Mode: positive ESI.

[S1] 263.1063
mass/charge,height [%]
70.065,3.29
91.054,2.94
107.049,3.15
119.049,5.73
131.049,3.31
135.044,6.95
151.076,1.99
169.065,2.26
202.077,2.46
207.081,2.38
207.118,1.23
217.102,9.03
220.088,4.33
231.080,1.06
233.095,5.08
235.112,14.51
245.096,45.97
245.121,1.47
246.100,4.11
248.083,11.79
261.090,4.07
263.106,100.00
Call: Ion formula C18H15O2+; adduct and structure open. (p = 1.00). Eluted at 255 s.
Peak assignments: m/z 91.054 C7H7+; m/z 107.049 C7H7O+; m/z 119.049 C8H7O+; m/z 131.049 C9H7O+; m/z 135.044 C8H7O2+; m/z 169.065 C12H9O+; m/z 217.102 C17H13+; m/z 233.095 C17H13O+; m/z 235.112 C17H15O+; m/z 245.096 C18H13O+; m/z 248.083 C17H12O2+•; m/z 263.106 C18H15O2+ precursor

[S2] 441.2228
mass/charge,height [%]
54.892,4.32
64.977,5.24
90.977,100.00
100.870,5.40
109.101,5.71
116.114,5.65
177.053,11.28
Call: No annotation. Eluted at 240 s.

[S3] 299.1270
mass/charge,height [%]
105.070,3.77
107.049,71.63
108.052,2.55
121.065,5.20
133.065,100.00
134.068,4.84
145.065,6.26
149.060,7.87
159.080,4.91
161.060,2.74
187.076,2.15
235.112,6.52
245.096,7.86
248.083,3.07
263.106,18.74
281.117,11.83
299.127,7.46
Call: [M+H]+, C18H18O4, O=C1OCC(Cc2cccc(O)c2)C1Cc1cccc(O)c1, Enterolactone [level 2]. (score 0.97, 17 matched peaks). Eluted at 253 s.
Peak assignments: m/z 105.070 C8H9+; m/z 107.049 C7H7O+ from *Cc1cccc(O)c1; m/z 121.065 C8H9O+; m/z 133.065 C9H9O+; m/z 145.065 C10H9O+; m/z 149.060 C9H9O2+; m/z 159.080 C11H11O+; m/z 161.060 C10H9O2+; m/z 187.076 C12H11O2+; m/z 235.112 C17H15O+; m/z 245.096 C18H13O+; m/z 263.106 C18H15O2+; m/z 281.117 C18H17O3+; m/z 299.127 C18H19O4+ precursor

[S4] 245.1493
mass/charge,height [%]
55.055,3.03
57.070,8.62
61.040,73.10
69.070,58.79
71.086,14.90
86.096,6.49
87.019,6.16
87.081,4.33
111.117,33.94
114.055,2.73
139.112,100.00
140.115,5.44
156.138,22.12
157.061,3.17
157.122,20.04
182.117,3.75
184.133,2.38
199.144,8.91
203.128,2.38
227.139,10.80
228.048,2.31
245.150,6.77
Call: Ion formula C11H21N2O4+; adduct and structure open. (p = 1.00). Eluted at 251 s.
Peak assignments: m/z 57.070 C4H9+; m/z 69.070 C5H9+; m/z 71.086 C5H11+; m/z 86.096 C5H12N+; m/z 87.019 C2H3N2O2+; m/z 87.081 C5H11O+; m/z 111.117 C8H15+; m/z 139.112 C9H15O+; m/z 156.138 C9H18NO+; m/z 157.122 C9H17O2+; m/z 199.144 C10H19N2O2+; m/z 227.139 C11H19N2O3+; m/z 245.150 C11H21N2O4+ precursor

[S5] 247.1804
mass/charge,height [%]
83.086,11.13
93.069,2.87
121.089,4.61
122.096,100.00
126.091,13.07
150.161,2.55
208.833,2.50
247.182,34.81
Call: Ion formula C15H23N2O+; adduct and structure open. (p = 0.98). Eluted at 247 s.
Peak assignments: m/z 83.086 C6H11+; m/z 122.096 C8H12N+; m/z 126.091 C7H12NO+; m/z 247.182 C15H23N2O+ precursor

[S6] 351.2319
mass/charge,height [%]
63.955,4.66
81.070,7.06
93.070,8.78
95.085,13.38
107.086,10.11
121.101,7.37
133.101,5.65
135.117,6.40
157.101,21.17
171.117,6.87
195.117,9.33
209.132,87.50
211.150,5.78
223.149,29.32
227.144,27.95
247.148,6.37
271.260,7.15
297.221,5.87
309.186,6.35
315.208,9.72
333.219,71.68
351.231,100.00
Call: Ion formula C24H31O2+; adduct and structure open. (p = 0.99). Eluted at 243 s.
Peak assignments: m/z 81.070 C6H9+; m/z 93.070 C7H9+; m/z 95.085 C7H11+; m/z 107.086 C8H11+; m/z 121.101 C9H13+; m/z 133.101 C10H13+; m/z 135.117 C10H15+; m/z 157.101 C12H13+; m/z 171.117 C13H15+; m/z 195.117 C15H15+; m/z 209.132 C16H17+; m/z 223.149 C17H19+; m/z 227.144 C16H19O+; m/z 247.148 C19H19+; m/z 297.221 C21H29O+; m/z 351.231 C24H31O2+ precursor

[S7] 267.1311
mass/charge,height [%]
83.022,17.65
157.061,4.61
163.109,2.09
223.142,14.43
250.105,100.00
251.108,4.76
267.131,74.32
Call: Likely formula C11H20N2O4 ([M+Na]+, ion C11H20N2NaO4+). (p = 0.98). Eluted at 253 s.
Possible structures for C11H20N2O4 [M+Na]+ (probability): 2-(carbamoylcarbamoyl)-2-ethyl-3-methylhexanoic acid, CCCC(C)C(CC)(C(=O)O)C(=O)NC(N)=O: 0.25; none of these: 0.75
Peak assignments: m/z 157.061 C6H9N2O3+; m/z 223.142 C10H20N2NaO2+; m/z 250.105 C11H17NNaO4+; m/z 267.131 C11H20N2NaO4+ precursor

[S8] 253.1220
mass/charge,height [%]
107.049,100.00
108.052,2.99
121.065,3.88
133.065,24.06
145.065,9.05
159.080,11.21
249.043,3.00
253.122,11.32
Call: Ion formula C17H17O2+; adduct and structure open. (p = 1.00). Eluted at 255 s.
Possible structures for C17H16O2 [M+H]+ (probability): 2,2'-spirobi[1,3-dihydroindene]-5,5'-diol, Oc1ccc2c(c1)CC1(C2)Cc2ccc(O)cc2C1: 0.05; 1,5-bis(4-hydroxyphenyl)-1,4-pentadiene, Oc1ccc(C=CCC=Cc2ccc(O)cc2)cc1: 0.04; Oc1ccc(CC2CC=Cc3cc(O)ccc32)cc1: 0.03; none of these: 0.88
Peak assignments: m/z 107.049 C7H7O+; m/z 133.065 C9H9O+; m/z 145.065 C10H9O+; m/z 159.080 C11H11O+; m/z 253.122 C17H17O2+ precursor

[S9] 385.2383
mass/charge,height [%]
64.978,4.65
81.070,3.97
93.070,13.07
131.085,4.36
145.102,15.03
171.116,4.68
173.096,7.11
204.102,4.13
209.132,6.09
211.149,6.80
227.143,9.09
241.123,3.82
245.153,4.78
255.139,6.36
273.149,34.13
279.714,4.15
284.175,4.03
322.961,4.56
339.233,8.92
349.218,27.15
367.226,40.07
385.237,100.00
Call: Ion formula C24H33O4+; adduct and structure open. (p = 0.99). Eluted at 238 s.
Peak assignments: m/z 81.070 C6H9+; m/z 93.070 C7H9+; m/z 131.085 C10H11+; m/z 145.102 C11H13+; m/z 171.116 C13H15+; m/z 173.096 C12H13O+; m/z 209.132 C16H17+; m/z 211.149 C16H19+; m/z 227.143 C16H19O+; m/z 245.153 C16H21O2+; m/z 273.149 C17H21O3+; m/z 339.233 C23H31O2+; m/z 367.226 C24H31O3+; m/z 385.237 C24H33O4+ precursor

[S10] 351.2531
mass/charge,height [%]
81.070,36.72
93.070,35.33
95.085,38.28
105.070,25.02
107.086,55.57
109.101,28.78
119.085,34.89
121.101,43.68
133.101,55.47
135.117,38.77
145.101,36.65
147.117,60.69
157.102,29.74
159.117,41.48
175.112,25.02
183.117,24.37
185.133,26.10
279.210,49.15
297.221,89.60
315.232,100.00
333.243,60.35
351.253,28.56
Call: Likely formula C21H34O4 ([M+H]+, ion C21H35O4+). (p = 0.95). Eluted at 240 s.
Possible structures for C21H34O4 [M+H]+ (probability): 3alpha,20alpha,21-Trihydroxy-5beta-pregnane-11-one, CC12CC(=O)C3C(CCC4CC(O)CCC43C)C1CCC2C(O)CO: 0.30; Pregnanetriolone, CC(O)C1(O)CCC2C3CCC4CC(O)CCC4(C)C3C(=O)CC21C: 0.07; none of these: 0.63
Peak assignments: m/z 81.070 C6H9+; m/z 93.070 C7H9+; m/z 95.085 C7H11+; m/z 105.070 C8H9+; m/z 107.086 C8H11+; m/z 109.101 C8H13+; m/z 119.085 C9H11+; m/z 121.101 C9H13+; m/z 133.101 C10H13+; m/z 135.117 C10H15+; m/z 145.101 C11H13+; m/z 147.117 C11H15+; m/z 157.102 C12H13+; m/z 159.117 C12H15+; m/z 175.112 C12H15O+; m/z 183.117 C14H15+; m/z 185.133 C14H17+; m/z 279.210 C21H27+; m/z 297.221 C21H29O+; m/z 315.232 C21H31O2+; m/z 333.243 C21H33O3+; m/z 351.253 C21H35O4+ precursor

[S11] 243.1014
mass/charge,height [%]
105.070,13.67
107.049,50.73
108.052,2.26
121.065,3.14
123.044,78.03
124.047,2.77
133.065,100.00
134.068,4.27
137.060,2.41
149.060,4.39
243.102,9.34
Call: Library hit: Equol; C15H14O3; [M+H]+; c1c(O)ccc2c1OCC(c1ccc(O)cc1)C2. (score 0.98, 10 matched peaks). Eluted at 250 s.
Peak assignments: m/z 105.070 C8H9+; m/z 107.049 C7H7O+ hydroxybenzyl; m/z 121.065 C8H9O+; m/z 123.044 C7H7O2+; m/z 133.065 C9H9O+; m/z 137.060 C8H9O2+; m/z 149.060 C9H9O2+ from *C1COc2cc(O)ccc2C1; m/z 243.102 C15H15O3+ precursor

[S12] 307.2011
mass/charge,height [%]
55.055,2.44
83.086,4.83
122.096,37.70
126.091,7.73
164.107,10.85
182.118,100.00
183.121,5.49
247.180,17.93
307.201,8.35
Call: Tentative composition C17H27N2O3+. (p = 0.51). Eluted at 246 s.
Peak assignments: m/z 83.086 C6H11+; m/z 122.096 C8H12N+; m/z 126.091 C7H12NO+; m/z 164.107 C10H14NO+; m/z 182.118 C10H16NO2+; m/z 247.180 C15H23N2O+; m/z 307.201 C17H27N2O3+ precursor

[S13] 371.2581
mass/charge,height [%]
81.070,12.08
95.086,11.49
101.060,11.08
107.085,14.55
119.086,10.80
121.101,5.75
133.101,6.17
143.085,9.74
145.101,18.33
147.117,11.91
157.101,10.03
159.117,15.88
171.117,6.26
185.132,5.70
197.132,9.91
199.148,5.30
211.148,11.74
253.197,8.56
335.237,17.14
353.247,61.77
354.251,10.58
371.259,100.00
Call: Ion formula C24H35O3+; adduct and structure open. (p = 1.00). Eluted at 253 s.
Peak assignments: m/z 81.070 C6H9+; m/z 95.086 C7H11+; m/z 101.060 C5H9O2+; m/z 107.085 C8H11+; m/z 119.086 C9H11+; m/z 121.101 C9H13+; m/z 133.101 C10H13+; m/z 143.085 C11H11+; m/z 145.101 C11H13+; m/z 147.117 C11H15+; m/z 157.101 C12H13+; m/z 159.117 C12H15+; m/z 171.117 C13H15+; m/z 185.132 C14H17+; m/z 197.132 C15H17+; m/z 199.148 C15H19+; m/z 211.148 C16H19+; m/z 335.237 C24H31O+; m/z 353.247 C24H33O2+; m/z 371.259 C24H35O3+ precursor

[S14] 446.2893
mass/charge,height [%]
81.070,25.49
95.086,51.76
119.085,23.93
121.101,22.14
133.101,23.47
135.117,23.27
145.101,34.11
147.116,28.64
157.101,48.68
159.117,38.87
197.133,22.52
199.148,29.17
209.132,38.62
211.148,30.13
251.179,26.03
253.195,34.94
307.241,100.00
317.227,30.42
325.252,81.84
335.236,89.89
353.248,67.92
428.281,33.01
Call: Ion formula C26H40NO5+; adduct and structure open. (p = 0.99). Eluted at 252 s.
Peak assignments: m/z 81.070 C6H9+; m/z 95.086 C7H11+; m/z 119.085 C9H11+; m/z 121.101 C9H13+; m/z 133.101 C10H13+; m/z 135.117 C10H15+; m/z 145.101 C11H13+; m/z 147.116 C11H15+; m/z 157.101 C12H13+; m/z 159.117 C12H15+; m/z 197.133 C15H17+; m/z 199.148 C15H19+; m/z 209.132 C16H17+; m/z 211.148 C16H19+; m/z 251.179 C19H23+; m/z 253.195 C19H25+; m/z 307.241 C23H31+; m/z 317.227 C24H29+; m/z 325.252 C23H33O+; m/z 335.236 C24H31O+; m/z 353.248 C24H33O2+

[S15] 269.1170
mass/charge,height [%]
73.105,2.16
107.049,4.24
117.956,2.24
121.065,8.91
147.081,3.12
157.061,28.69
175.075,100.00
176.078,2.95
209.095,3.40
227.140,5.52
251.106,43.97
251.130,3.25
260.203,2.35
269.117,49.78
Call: Ion formula C17H17O3+; adduct and structure open. (p = 1.00). Eluted at 247 s.
Peak assignments: m/z 107.049 C7H7O+; m/z 121.065 C8H9O+; m/z 175.075 C11H11O2+; m/z 251.106 C17H15O2+; m/z 269.117 C17H17O3+ precursor

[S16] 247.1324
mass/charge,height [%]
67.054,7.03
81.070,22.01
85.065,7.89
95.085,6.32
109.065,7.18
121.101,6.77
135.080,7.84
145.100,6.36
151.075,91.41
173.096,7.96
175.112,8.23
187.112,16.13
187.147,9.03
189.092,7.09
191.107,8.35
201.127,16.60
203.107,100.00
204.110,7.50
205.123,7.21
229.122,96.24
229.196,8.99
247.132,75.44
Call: Ion formula C15H19O3+; adduct and structure open. Likely class: Benzopyrans. (p = 1.00). Eluted at 257 s.
Peak assignments: m/z 67.054 C5H7+; m/z 81.070 C6H9+; m/z 85.065 C5H9O+; m/z 95.085 C7H11+; m/z 109.065 C7H9O+; m/z 121.101 C9H13+; m/z 135.080 C9H11O+; m/z 145.100 C11H13+; m/z 151.075 C9H11O2+; m/z 173.096 C12H13O+; m/z 175.112 C12H15O+; m/z 187.112 C13H15O+; m/z 189.092 C12H13O2+; m/z 191.107 C12H15O2+; m/z 201.127 C14H17O+; m/z 203.107 C13H15O2+; m/z 205.123 C13H17O2+; m/z 229.122 C15H17O2+; m/z 247.132 C15H19O3+ precursor

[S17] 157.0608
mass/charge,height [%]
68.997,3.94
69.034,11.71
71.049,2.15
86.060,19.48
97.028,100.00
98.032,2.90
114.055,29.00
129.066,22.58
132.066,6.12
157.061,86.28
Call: Ion formula C6H9N2O3+; adduct and structure open. Possibly formed in the source. (p = 1.00). Eluted at 237 s.
Peak assignments: m/z 69.034 C4H5O+; m/z 86.060 C4H8NO+; m/z 97.028 C5H5O2+; m/z 114.055 C5H8NO2+; m/z 129.066 C5H9N2O2+; m/z 157.061 C6H9N2O3+ precursor

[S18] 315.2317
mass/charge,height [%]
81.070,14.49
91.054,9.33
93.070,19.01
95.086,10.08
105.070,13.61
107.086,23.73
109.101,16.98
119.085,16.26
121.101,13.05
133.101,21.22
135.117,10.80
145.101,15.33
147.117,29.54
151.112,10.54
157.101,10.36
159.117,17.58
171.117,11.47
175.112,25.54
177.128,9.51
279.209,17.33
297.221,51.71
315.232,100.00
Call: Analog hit: 9-acetyl-17-hydroxy-10,14-dimethyl-20-oxahexacyclo[11.9.0.0<2,10>.0<4,9>.0<14, 19>.0<19,21>]docosane | CC(=O)C12CCCCC1CC1C3CC4OC45CC(O)CCC5(C)C3CCC12C | [M+H-H2O]+ | delta -54.0470 | -C4H6. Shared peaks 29, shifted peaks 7. Ion formula C21H31O2+. The link is tentative. Eluted at 238 s.
Peak assignments: m/z 81.070 C6H9+; m/z 91.054 C7H7+; m/z 93.070 C7H9+; m/z 95.086 C7H11+; m/z 105.070 C8H9+; m/z 107.086 C8H11+; m/z 109.101 C8H13+; m/z 119.085 C9H11+; m/z 121.101 C9H13+; m/z 133.101 C10H13+; m/z 135.117 C10H15+; m/z 145.101 C11H13+; m/z 147.117 C11H15+; m/z 151.112 C10H15O+; m/z 157.101 C12H13+; m/z 159.117 C12H15+; m/z 171.117 C13H15+; m/z 177.128 C12H17O+; m/z 297.221 C21H29O+; m/z 315.232 C21H31O2+ precursor

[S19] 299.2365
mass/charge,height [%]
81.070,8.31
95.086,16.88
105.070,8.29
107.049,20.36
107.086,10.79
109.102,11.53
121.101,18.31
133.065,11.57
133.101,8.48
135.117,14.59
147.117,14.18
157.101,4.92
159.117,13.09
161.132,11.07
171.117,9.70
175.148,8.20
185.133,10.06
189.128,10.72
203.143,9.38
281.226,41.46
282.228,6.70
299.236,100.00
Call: Ion formula C21H31O+; adduct and structure open. Likely class: Steroids and steroid derivatives. (p = 1.00). Eluted at 249 s.
Peak assignments: m/z 81.070 C6H9+; m/z 95.086 C7H11+; m/z 105.070 C8H9+; m/z 107.049 C7H7O+; m/z 107.086 C8H11+; m/z 109.102 C8H13+; m/z 121.101 C9H13+; m/z 133.065 C9H9O+; m/z 133.101 C10H13+; m/z 135.117 C10H15+; m/z 147.117 C11H15+; m/z 157.101 C12H13+; m/z 159.117 C12H15+; m/z 161.132 C12H17+; m/z 171.117 C13H15+; m/z 175.148 C13H19+; m/z 185.133 C14H17+; m/z 189.128 C13H17O+; m/z 203.143 C14H19O+; m/z 281.226 C21H29+; m/z 299.236 C21H31O+ precursor

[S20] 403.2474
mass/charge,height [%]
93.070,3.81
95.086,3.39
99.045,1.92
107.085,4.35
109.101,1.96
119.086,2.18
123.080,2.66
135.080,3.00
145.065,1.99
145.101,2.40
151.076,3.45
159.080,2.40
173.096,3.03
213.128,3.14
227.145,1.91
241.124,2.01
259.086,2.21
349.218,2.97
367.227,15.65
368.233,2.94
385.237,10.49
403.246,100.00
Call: Ion formula C24H35O5+; adduct and structure open. Likely class: Steroids and steroid derivatives. (p = 1.00). Eluted at 237 s.
Peak assignments: m/z 93.070 C7H9+; m/z 95.086 C7H11+; m/z 99.045 C5H7O2+; m/z 107.085 C8H11+; m/z 109.101 C8H13+; m/z 119.086 C9H11+; m/z 123.080 C8H11O+; m/z 135.080 C9H11O+; m/z 145.065 C10H9O+; m/z 145.101 C11H13+; m/z 151.076 C9H11O2+; m/z 159.080 C11H11O+; m/z 173.096 C12H13O+; m/z 213.128 C15H17O+; m/z 367.227 C24H31O3+; m/z 385.237 C24H33O4+; m/z 403.246 C24H35O5+ precursor

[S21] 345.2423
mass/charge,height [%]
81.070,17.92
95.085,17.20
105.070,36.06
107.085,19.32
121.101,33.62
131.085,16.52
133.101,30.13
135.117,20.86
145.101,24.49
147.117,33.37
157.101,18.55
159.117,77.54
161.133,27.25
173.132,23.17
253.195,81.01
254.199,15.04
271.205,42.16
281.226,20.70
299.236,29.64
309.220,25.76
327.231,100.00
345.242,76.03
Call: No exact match. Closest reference: a known compound, CC1(C(=O)O)CCCC2(C)C1CCC13CC(CCC21)C1(CO)OC31 ([M+H-H2O]+ 317.2111), shifted by +28.0313 (+C2H4). 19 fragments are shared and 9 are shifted. That gives C22H33O3+. Treat the relationship as a lead only. Eluted at 249 s.
Peak assignments: m/z 81.070 C6H9+; m/z 95.085 C7H11+; m/z 105.070 C8H9+; m/z 107.085 C8H11+; m/z 121.101 C9H13+; m/z 131.085 C10H11+; m/z 133.101 C10H13+; m/z 135.117 C10H15+; m/z 145.101 C11H13+; m/z 147.117 C11H15+; m/z 157.101 C12H13+; m/z 159.117 C12H15+; m/z 161.133 C12H17+; m/z 173.132 C13H17+; m/z 253.195 C19H25+; m/z 271.205 C19H27O+; m/z 281.226 C21H29+; m/z 299.236 C21H31O+; m/z 309.220 C22H29O+; m/z 327.231 C22H31O2+; m/z 345.242 C22H33O3+ precursor

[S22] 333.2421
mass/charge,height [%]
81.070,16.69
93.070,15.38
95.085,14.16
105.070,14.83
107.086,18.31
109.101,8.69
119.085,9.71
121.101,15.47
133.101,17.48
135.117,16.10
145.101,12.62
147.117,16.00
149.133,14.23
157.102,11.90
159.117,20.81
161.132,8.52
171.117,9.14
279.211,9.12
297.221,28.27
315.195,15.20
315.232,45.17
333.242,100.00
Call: Ion formula C21H33O3+; adduct and structure open. Likely class: Steroids and steroid derivatives. (p = 1.00). Eluted at 238 s.
Peak assignments: m/z 81.070 C6H9+; m/z 93.070 C7H9+; m/z 95.085 C7H11+; m/z 105.070 C8H9+; m/z 107.086 C8H11+; m/z 109.101 C8H13+; m/z 119.085 C9H11+; m/z 121.101 C9H13+; m/z 133.101 C10H13+; m/z 135.117 C10H15+; m/z 145.101 C11H13+; m/z 147.117 C11H15+; m/z 149.133 C11H17+; m/z 157.102 C12H13+; m/z 159.117 C12H15+; m/z 161.132 C12H17+; m/z 171.117 C13H15+; m/z 279.211 C21H27+; m/z 297.221 C21H29O+; m/z 315.232 C21H31O2+; m/z 333.242 C21H33O3+ precursor

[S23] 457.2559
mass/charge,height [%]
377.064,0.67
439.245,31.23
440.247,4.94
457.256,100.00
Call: Ion formula C25H38NaO6+; adduct and structure open. (p = 0.93). Eluted at 250 s.
Peak assignments: m/z 439.245 C25H36NaO5+; m/z 457.256 C25H38NaO6+ precursor

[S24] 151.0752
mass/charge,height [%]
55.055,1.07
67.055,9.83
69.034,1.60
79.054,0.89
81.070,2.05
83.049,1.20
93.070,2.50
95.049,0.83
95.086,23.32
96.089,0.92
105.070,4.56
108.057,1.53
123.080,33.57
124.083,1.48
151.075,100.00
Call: Ion formula C9H11O2+; adduct and structure open. (p = 1.00). Eluted at 256 s.
Peak assignments: m/z 67.055 C5H7+; m/z 69.034 C4H5O+; m/z 81.070 C6H9+; m/z 93.070 C7H9+; m/z 95.086 C7H11+; m/z 105.070 C8H9+; m/z 123.080 C8H11O+; m/z 151.075 C9H11O2+ precursor

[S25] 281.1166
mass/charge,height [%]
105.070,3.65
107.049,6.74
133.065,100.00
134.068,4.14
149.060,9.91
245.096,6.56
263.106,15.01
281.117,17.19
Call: Ion formula C18H17O3+; adduct and structure open. (p = 0.98). Eluted at 253 s.
Possible structures for C18H18O4 [M+H-H2O]+ (probability): Enterolactone, O=C1OCC(Cc2cccc(O)c2)C1Cc1cccc(O)c1: 0.30; none of these: 0.70
Peak assignments: m/z 107.049 C7H7O+; m/z 133.065 C9H9O+; m/z 149.060 C9H9O2+; m/z 245.096 C18H13O+; m/z 263.106 C18H15O2+; m/z 281.117 C18H17O3+ precursor

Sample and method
Source: Rattus
Acquired on: Q Exactive
Preparation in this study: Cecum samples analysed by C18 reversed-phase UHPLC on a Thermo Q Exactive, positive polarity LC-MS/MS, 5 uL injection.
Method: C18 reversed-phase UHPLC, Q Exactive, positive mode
Material: cecum
Title: SEED - Rat Cecum
MassIVE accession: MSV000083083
